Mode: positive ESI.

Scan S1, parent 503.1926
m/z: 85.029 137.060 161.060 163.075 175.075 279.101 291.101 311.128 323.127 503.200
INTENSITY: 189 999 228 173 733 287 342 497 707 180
annotation: [C4H5O2+] [C8H9O2+] [C10H9O2+] [C10H11O2+] [C11H11O2+] [C18H15O3+] [C19H15O3+] [C19H19O4+] [C20H19O4+] -
-> Composition C26H31O10+; not identified further. It comes off at 4.9 min.

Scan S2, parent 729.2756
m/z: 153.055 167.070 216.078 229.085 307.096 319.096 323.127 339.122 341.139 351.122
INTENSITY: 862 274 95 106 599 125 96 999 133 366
annotation: [C8H9O3+] [C9H11O3+] - [C14H13O3+] [C19H15O4+] [C20H15O4+] [C20H19O4+] [C20H19O5+] [C20H21O5+] [C21H19O5+]
-> Composition C37H45O15+; not identified further. It comes off at 4.9 min.

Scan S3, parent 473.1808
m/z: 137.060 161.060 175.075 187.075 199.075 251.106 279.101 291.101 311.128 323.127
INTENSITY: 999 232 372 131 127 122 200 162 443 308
annotation: [C8H9O2+] [C10H9O2+] [C11H11O2+] [C12H11O2+] [C13H11O2+] [C17H15O2+] [C18H15O3+] [C19H15O3+] [C19H19O4+] [C20H19O4+]
-> Composition C25H29O9+; not identified further. Likely class: 2-arylbenzofuran flavonoids. It comes off at 4.9 min.

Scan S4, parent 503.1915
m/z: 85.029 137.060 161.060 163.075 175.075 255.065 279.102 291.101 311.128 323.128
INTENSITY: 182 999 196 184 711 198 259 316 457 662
annotation: [C4H5O2+] [C8H9O2+] [C10H9O2+] [C10H11O2+] [C11H11O2+] [C15H11O4+] [C18H15O3+] [C19H15O3+] [C19H19O4+] [C20H19O4+]
-> Composition C26H31O10+; not identified further. It comes off at 4.9 min.

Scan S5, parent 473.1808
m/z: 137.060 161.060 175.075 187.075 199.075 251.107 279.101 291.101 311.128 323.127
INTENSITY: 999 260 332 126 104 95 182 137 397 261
annotation: [C8H9O2+] [C10H9O2+] [C11H11O2+] [C12H11O2+] [C13H11O2+] [C17H15O2+] [C18H15O3+] [C19H15O3+] [C19H19O4+] [C20H19O4+]
-> Composition C25H29O9+; not identified further. Likely class: 2-arylbenzofuran flavonoids. It comes off at 4.9 min.

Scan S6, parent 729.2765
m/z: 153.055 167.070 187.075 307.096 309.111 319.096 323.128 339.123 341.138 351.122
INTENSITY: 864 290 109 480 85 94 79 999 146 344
annotation: [C8H9O3+] [C9H11O3+] [C12H11O2+] [C19H15O4+] - [C20H15O4+] [C20H19O4+] [C20H19O5+] [C20H21O5+] [C21H19O5+]
-> Composition C37H45O15+; not identified further. It comes off at 4.9 min.

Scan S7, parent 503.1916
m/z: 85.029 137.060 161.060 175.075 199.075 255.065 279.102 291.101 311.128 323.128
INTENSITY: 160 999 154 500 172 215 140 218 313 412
annotation: [C4H5O2+] [C8H9O2+] [C10H9O2+] [C11H11O2+] [C13H11O2+] [C15H11O4+] [C18H15O3+] [C19H15O3+] [C19H19O4+] [C20H19O4+]
-> Composition C26H31O10+; not identified further. It comes off at 4.9 min.

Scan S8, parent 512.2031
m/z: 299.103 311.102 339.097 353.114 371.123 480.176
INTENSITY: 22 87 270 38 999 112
annotation: - [C17H15N2O4+] [C18H15N2O5+] - [C19H19N2O6+] [C25H26N3O7+ (CH4O lost)]
-> Composition C26H30N3O8+; not identified further. Another ion of the same compound would help confirm this. It comes off at 4.9 min.

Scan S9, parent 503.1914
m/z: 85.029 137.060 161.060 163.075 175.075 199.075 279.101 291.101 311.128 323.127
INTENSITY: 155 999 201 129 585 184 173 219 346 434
annotation: [C4H5O2+] [C8H9O2+] [C10H9O2+] [C10H11O2+] [C11H11O2+] [C13H11O2+] [C18H15O3+] [C19H15O3+] [C19H19O4+] [C20H19O4+]
-> Composition C26H31O10+; not identified further. It comes off at 4.9 min.

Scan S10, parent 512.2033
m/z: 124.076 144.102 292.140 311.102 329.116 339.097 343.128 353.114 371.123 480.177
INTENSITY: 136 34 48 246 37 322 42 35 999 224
annotation: [C7H10NO+] - [C12H22NO7+] [C17H15N2O4+] - [C18H15N2O5+] [C18H19N2O5+] - [C19H19N2O6+] [C25H26N3O7+ (CH4O lost)]
-> Composition C26H30N3O8+; not identified further. Another ion of the same compound would help confirm this. It comes off at 4.9 min.

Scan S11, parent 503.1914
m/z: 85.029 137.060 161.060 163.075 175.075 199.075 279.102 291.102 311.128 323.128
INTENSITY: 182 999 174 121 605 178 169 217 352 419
annotation: [C4H5O2+] [C8H9O2+] [C10H9O2+] [C10H11O2+] [C11H11O2+] [C13H11O2+] [C18H15O3+] [C19H15O3+] [C19H19O4+] [C20H19O4+]
-> Composition C26H31O10+; not identified further. It comes off at 5.0 min.

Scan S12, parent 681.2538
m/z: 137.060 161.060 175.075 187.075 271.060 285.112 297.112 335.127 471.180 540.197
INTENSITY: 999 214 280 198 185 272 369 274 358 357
annotation: [C8H9O2+] [C10H9O2+] [C11H11O2+] [C12H11O2+] [C15H11O5+] [C17H17O4+] [C18H17O4+] [C21H19O4+] [C29H27O6+] [C29H32O10+•]
-> Composition C36H41O13+; not identified further. It comes off at 5.0 min.

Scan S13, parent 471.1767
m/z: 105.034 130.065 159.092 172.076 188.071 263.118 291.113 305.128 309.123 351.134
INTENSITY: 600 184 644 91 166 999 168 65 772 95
annotation: [C7H5O+] [C9H8N+] [C10H11N2+] [C11H10NO+] [C11H10NO2+] [C17H15N2O+] [C18H15N2O2+] [C19H17N2O2+] [C18H17N2O3+] [C20H19N2O4+]
-> Ion C24H27N2O8+, likely [M+H]+ of C24H26N2O8; structure open. It comes off at 5.0 min.
Possible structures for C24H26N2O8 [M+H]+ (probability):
  O=C(NC(Cc1cn(C2OC(CO)C(O)C(O)C2O)c2ccccc12)C(=O)O)c1ccccc1 (in silico) 0.09
  O=C(NC(Cc1c[nH]c2ccccc12)C(=O)OC1OC(CO)C(O)C(O)C1O)c1ccccc1 (in silico) 0.03
  something else 0.88

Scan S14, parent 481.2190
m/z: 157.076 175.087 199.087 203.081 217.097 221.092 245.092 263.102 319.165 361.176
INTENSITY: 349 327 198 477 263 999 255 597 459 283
annotation: [C10H9N2+] [C10H11N2O+] [C12H11N2O+] [C11H11N2O2+] [C12H13N2O2+] [C11H13N2O3+] [C13H13N2O3+] [C13H15N2O4+] [C17H23N2O4+] [C19H25N2O5+]
-> Ion C23H33N2O9+, likely [M+H]+ of C23H32N2O9; structure open. It comes off at 5.0 min.

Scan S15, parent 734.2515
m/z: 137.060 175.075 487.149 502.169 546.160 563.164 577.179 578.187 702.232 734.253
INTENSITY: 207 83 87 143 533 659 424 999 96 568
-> No confident match or formula. It comes off at 5.0 min.

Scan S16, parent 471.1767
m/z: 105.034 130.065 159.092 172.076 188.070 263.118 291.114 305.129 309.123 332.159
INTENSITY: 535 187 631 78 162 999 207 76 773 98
annotation: [C7H5O+] [C9H8N+] [C10H11N2+] [C11H10NO+] [C11H10NO2+] [C17H15N2O+] [C18H15N2O2+] [C19H17N2O2+] [C18H17N2O3+] -
-> Ion C24H27N2O8+, likely [M+H]+ of C24H26N2O8; structure open. It comes off at 5.0 min.
Possible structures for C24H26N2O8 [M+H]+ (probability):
  O=C(NC(Cc1cn(C2OC(CO)C(O)C(O)C2O)c2ccccc12)C(=O)O)c1ccccc1 (in silico) 0.09
  O=C(NC(Cc1c[nH]c2ccccc12)C(=O)OC1OC(CO)C(O)C(O)C1O)c1ccccc1 (in silico) 0.03
  something else 0.88

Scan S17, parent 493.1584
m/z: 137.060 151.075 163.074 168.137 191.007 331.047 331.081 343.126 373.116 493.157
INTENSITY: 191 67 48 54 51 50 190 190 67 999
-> Not annotated. It comes off at 5.0 min.

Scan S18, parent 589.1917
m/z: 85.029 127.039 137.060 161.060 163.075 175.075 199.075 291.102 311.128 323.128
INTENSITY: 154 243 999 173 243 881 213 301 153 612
annotation: [C4H5O2+] [C6H7O3+] [C8H9O2+] [C10H9O2+] [C10H11O2+] [C11H11O2+] [C13H11O2+] [C19H15O3+] [C19H19O4+] [C20H19O4+]
-> Composition C29H33O13+; not identified further. It comes off at 5.0 min.

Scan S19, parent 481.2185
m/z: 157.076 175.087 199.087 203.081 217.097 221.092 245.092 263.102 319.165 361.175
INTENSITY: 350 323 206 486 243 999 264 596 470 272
annotation: [C10H9N2+] [C10H11N2O+] [C12H11N2O+] [C11H11N2O2+] [C12H13N2O2+] [C11H13N2O3+] [C13H13N2O3+] [C13H15N2O4+] [C17H23N2O4+] [C19H25N2O5+]
-> Ion C23H33N2O9+, likely [M+H]+ of C23H32N2O9; structure open. It comes off at 5.0 min.

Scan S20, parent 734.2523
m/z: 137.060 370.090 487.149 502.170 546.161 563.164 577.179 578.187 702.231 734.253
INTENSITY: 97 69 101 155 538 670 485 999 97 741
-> Unassigned. It comes off at 5.0 min.

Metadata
Organism: Pueraria montana
Instrument: Orbitrap Fusion
Study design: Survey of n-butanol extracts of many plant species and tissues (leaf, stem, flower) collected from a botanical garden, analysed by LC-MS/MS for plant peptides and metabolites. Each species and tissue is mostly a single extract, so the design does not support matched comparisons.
Setting: botanical garden, adult live plants
Title: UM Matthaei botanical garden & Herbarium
Tags: Plant peptides
MassIVE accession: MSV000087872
